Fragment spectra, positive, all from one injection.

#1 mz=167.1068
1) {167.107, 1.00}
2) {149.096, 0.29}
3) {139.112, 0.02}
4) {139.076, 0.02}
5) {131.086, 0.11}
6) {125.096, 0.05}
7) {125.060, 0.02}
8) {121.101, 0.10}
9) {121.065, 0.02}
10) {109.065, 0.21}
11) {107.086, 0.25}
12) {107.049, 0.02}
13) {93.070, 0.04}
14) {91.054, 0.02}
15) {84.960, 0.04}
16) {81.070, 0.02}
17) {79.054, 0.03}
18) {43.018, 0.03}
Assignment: Peaks explained: 149.096 C10H13O+, 131.086 C10H11+, 125.096 C8H13O+, 121.101 C9H13+, 109.065 C7H9O+, 107.086 C8H11+. The ion is C10H15O2+. (p = 1.00). Observed at 4.4 min.

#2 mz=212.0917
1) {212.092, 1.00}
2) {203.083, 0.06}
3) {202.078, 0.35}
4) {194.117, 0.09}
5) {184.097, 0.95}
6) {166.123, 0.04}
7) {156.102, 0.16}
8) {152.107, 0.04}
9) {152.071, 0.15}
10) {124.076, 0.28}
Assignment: Main product ions: 184.097 C9H14NO3+, 156.102 C8H14NO2+, 124.076 C7H10NO+. The ion is C10H14NO4+. (p = 0.99). Observed at 4.4 min.

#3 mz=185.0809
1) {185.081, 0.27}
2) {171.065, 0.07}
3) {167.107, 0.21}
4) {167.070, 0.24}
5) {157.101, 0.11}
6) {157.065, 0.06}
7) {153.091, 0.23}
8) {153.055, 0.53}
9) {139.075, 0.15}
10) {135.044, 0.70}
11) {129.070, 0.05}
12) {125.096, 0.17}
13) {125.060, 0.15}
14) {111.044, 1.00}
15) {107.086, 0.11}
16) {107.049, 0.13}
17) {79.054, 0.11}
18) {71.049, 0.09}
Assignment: Assigned ions: 167.070 C9H11O3+, 153.055 C8H9O3+, 135.044 C8H7O2+, 111.044 C6H7O2+. The ion is C9H13O4+. (p = 1.00). Observed at 4.5 min.

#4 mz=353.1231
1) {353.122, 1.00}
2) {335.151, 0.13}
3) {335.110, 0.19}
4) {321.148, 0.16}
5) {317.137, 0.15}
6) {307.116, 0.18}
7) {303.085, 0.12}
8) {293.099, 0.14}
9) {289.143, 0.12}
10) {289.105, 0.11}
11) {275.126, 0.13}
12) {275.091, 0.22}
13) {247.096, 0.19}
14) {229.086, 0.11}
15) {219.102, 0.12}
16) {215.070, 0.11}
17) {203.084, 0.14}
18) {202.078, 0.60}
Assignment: Fragment formulas: 275.091 C15H15O5+, 247.096 C14H15O4+, 219.102 C13H15O3+, 215.070 C13H11O3+. Likely formula C17H20O8 ([M+H]+, ion C17H21O8+). (p = 0.93). Observed at 4.5 min.
Chance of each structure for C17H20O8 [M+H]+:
- Perenniporide d, CCc1c(OC)cc2c(c1O)C(=O)CC1(OC)OC(=O)C(O)CC21O (0.14)
- other (0.86)

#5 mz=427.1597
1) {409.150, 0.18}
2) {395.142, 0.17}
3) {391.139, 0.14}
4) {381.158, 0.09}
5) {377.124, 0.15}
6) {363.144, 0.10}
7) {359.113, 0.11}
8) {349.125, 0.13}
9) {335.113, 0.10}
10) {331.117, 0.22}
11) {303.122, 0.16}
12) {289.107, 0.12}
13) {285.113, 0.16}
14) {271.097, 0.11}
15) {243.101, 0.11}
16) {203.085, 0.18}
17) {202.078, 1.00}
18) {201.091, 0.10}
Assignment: Peaks explained: 409.150 C20H25O9+, 331.117 C18H19O6+. The ion is C20H27O10+. (p = 0.97). Observed at 4.5 min.

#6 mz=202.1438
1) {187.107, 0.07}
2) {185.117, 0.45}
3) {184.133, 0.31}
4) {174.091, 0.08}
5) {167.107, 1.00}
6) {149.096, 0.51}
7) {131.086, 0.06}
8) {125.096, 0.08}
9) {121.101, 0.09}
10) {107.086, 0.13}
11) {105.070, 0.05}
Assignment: Fragments: 185.117 C10H17O3+, 184.133 C10H18NO2+, 167.107 C10H15O2+, 149.096 C10H13O+. The ion is C10H20NO3+. (p = 1.00). Observed at 4.6 min.

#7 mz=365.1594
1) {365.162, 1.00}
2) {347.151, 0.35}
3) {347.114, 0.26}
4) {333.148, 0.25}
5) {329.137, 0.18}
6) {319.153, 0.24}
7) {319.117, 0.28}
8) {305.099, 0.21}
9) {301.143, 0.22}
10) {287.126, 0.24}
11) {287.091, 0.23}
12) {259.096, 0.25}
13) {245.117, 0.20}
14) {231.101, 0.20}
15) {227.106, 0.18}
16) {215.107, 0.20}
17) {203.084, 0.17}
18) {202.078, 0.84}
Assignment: Peaks explained: 287.091 C16H15O5+, 259.096 C15H15O4+. Likely formula C19H24O7 ([M+H]+, ion C19H25O7+). (p = 0.94). Observed at 4.6 min.

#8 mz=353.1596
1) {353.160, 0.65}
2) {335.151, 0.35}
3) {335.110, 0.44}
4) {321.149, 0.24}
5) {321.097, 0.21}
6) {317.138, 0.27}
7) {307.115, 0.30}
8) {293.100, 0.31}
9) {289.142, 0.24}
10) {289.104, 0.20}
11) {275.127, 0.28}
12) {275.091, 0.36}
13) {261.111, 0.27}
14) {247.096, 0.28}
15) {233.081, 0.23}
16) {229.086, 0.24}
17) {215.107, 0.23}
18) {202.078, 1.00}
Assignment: Main product ions: 317.138 C18H21O5+, 289.142 C17H21O4+, 275.127 C16H19O4+, 275.091 C15H15O5+, 247.096 C14H15O4+, 233.081 C13H13O4+. Likely formula C18H24O7 ([M+H]+, ion C18H25O7+). (p = 0.91). Observed at 4.6 min.

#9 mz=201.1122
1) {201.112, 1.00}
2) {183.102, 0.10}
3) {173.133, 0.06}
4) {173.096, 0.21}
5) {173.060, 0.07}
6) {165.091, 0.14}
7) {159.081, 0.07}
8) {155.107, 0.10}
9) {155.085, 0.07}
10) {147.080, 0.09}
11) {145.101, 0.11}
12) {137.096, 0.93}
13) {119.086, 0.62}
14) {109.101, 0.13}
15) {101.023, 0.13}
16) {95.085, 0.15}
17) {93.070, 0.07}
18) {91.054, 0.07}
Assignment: Fragments: 137.096 C9H13O+, 119.086 C9H11+. The ion is C10H17O4+. (p = 1.00). Observed at 4.6 min.

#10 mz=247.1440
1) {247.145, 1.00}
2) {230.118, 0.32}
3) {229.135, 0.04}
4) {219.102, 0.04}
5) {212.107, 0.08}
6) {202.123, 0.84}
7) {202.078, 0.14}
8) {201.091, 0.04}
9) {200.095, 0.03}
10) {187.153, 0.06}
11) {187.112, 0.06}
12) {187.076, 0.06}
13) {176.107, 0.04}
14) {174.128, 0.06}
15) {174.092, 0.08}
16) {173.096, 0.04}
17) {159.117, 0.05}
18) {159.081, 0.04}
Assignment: Main product ions: 230.118 C14H16NO2+, 212.107 C14H14NO+, 202.123 C13H16NO+, 187.112 C13H15O+, 187.076 C12H11O2+, 174.092 C11H12NO+. The ion is C14H19N2O2+. (p = 1.00). Observed at 4.6 min.

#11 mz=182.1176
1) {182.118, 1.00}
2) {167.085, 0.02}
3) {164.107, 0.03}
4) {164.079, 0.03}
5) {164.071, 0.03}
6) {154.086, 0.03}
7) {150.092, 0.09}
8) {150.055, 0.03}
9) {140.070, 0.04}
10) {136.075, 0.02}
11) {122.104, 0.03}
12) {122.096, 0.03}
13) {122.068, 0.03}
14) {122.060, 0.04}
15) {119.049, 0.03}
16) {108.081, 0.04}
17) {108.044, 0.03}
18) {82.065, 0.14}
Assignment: Fragment formulas: 150.092 C9H12NO+, 140.070 C7H10NO2+, 108.081 C7H10N+, 82.065 C5H8N+. Likely formula C10H15NO2 ([M+H]+, ion C10H16NO2+). (p = 0.90). Observed at 4.7 min.
Chance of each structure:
- Methylecgonidine, COC(=O)C1=CCC2CCC1N2C as [M+H]+ (0.10)
- Eprenetapopt, COCC1(CO)C(=O)C2CCN1CC2 as [M+H-H2O]+ (0.08)
- other (0.82)

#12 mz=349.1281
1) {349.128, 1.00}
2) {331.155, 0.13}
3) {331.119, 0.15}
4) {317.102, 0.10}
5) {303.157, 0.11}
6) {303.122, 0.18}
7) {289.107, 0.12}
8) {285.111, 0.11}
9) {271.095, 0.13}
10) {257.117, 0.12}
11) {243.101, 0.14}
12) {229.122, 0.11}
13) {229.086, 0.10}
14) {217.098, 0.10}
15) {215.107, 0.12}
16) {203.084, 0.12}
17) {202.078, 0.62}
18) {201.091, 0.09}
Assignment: Fragment formulas: 303.122 C17H19O5+, 289.107 C16H17O5+, 243.101 C15H15O3+. The ion is C18H21O7+. (p = 1.00). Observed at 4.7 min.

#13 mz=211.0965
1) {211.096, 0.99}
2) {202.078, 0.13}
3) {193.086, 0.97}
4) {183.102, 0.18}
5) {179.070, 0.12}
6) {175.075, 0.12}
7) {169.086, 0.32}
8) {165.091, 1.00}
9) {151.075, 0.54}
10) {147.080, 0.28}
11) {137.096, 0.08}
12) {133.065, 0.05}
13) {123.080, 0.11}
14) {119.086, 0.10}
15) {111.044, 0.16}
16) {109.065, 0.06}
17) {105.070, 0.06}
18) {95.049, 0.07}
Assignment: Peaks explained: 193.086 C11H13O3+, 183.102 C10H15O3+, 169.086 C9H13O3+, 165.091 C10H13O2+, 151.075 C9H11O2+, 147.080 C10H11O+. The ion is C11H15O4+. (p = 1.00). Observed at 4.8 min.

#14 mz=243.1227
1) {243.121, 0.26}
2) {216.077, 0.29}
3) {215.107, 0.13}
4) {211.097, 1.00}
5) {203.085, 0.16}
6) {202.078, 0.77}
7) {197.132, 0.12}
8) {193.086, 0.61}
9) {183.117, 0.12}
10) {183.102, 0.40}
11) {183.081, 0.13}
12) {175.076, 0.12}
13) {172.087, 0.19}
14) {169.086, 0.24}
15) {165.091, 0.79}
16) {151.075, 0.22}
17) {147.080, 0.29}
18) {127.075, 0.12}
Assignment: Fragment formulas: 211.097 C11H15O4+, 193.086 C11H13O3+, 183.102 C10H15O3+, 169.086 C9H13O3+, 165.091 C10H13O2+, 147.080 C10H11O+. Likely formula C12H18O5 ([M+H]+, ion C12H19O5+). (p = 0.92). Observed at 4.8 min.

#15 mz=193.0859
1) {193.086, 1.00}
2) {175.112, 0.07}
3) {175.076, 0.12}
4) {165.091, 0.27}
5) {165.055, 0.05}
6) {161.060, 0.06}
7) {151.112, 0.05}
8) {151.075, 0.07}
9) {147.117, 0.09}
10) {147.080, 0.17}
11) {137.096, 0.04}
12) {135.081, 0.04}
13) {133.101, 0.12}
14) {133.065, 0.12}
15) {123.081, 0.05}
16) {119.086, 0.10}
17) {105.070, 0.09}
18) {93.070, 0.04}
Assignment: The ion is C11H13O3+. (p = 1.00) Co-elutes with scan 13, which gives this ion as a fragment: possibly formed in the source. Observed at 4.8 min.

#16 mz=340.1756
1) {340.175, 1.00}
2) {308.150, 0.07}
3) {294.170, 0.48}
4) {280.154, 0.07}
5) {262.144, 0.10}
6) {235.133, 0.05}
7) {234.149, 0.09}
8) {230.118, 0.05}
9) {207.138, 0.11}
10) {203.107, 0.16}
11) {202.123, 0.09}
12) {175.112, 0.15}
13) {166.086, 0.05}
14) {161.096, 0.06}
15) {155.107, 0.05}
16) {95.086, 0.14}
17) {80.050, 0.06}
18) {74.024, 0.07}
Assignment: Fragment formulas: 294.170 C16H24NO4+, 262.144 C15H20NO3+, 207.138 C13H19O2+, 203.107 C13H15O2+, 175.112 C12H15O+, 95.086 C7H11+. Likely formula C17H25NO6 ([M+H]+, ion C17H26NO6+). Likely class: Carboxylic acids and derivatives. (p = 0.98). Observed at 4.8 min.

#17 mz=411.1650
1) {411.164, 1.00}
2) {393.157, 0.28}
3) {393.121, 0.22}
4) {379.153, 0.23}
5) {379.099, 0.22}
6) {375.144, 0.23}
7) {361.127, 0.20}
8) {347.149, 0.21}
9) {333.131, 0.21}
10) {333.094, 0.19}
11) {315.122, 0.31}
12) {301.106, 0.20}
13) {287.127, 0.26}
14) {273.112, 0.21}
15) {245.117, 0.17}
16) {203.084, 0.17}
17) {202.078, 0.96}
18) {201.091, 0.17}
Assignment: Likely formula C20H26O9 ([M+H]+, ion C20H27O9+). (p = 0.88). Observed at 4.8 min.

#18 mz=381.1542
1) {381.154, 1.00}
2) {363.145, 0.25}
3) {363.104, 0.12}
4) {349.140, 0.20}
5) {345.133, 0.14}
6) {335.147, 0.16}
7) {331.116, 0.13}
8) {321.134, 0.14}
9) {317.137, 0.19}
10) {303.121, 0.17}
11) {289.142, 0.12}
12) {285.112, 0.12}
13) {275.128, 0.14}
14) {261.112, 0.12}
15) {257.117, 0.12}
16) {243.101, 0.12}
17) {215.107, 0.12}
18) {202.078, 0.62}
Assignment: Fragment formulas: 345.133 C19H21O6+, 285.112 C17H17O4+, 275.128 C16H19O4+, 215.107 C14H15O2+. Likely formula C19H24O8 ([M+H]+, ion C19H25O8+). (p = 0.91). Observed at 4.8 min.

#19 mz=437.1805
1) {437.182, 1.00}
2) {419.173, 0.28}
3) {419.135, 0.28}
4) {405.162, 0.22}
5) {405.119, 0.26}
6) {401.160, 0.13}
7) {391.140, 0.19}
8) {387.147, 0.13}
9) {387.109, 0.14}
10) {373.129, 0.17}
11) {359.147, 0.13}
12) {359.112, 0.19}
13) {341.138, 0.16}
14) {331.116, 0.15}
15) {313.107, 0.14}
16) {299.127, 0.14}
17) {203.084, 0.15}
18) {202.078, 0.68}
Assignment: Peaks explained: 391.140 C20H23O8+, 359.112 C19H19O7+, 341.138 C20H21O5+. The ion is C22H29O9+. (p = 0.99). Observed at 4.8 min.

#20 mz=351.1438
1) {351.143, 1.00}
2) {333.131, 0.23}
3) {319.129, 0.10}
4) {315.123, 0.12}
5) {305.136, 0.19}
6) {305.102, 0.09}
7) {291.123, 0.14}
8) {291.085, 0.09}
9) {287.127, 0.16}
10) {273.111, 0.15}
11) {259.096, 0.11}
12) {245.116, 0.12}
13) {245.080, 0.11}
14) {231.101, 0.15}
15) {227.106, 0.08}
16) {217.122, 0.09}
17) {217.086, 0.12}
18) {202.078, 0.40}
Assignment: Assigned ions: 291.123 C16H19O5+, 287.127 C17H19O4+, 231.101 C14H15O3+, 217.086 C13H13O3+. The ion is C18H23O7+. (p = 1.00). Observed at 4.8 min.

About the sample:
Listed for the study as a whole: Synechococcus, environmental samples
MS platform: Orbitrap Exploris 480
Sample: material: DOM extract with medium algal extract (15 ug); method: Pos mode, MS2, Orbitrap Exploris 480, C18
Data set: DOM Interlab Ring Trial LCMS - Lab 26
Tags: LCMS, DOM, Algal, Interlab
Accession: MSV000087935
